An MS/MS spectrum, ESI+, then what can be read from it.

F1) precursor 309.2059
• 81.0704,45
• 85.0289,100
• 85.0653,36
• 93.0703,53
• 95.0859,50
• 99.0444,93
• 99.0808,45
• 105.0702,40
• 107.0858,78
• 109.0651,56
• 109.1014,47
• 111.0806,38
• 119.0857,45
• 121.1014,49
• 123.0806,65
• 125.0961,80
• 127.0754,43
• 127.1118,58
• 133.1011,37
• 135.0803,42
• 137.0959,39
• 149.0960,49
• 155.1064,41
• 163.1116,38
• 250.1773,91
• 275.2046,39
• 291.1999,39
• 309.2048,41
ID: The ion is C18H29O4+. Estimated probability 0.96. RT = 3.2 min.
Annotated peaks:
309.2048 C18H29O4+ (precursor)
163.1116 C11H15O+ (C7H14O3 lost)
155.1064 C9H15O2+ (C9H14O2 lost)
149.0960 C10H13O+ (C8H16O3 lost)
137.0959 C9H13O+ (C9H16O3 lost)
133.1011 C10H13+ (C8H16O4 lost)
127.1118 C8H15O+ (C10H14O3 lost)
127.0754 C7H11O2+ (C11H18O2 lost)
119.0857 C9H11+ (C9H18O4 lost)
111.0806 C7H11O+ (C11H18O3 lost)
109.1014 C8H13+
109.0651 C7H9O+
107.0858 C8H11+
105.0702 C8H9+
99.0808 C6H11O+
99.0444 C5H7O2+
95.0859 C7H11+
93.0703 C7H9+
85.0653 C5H9O+
85.0289 C4H5O2+
81.0704 C6H9+

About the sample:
Listed for the study as a whole: Homo sapiens, environmental samples
Instrument: Orbitrap (Q-Exactive)
Preparation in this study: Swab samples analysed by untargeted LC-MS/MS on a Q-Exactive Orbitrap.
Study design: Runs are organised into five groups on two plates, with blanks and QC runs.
Material: swab
Accession: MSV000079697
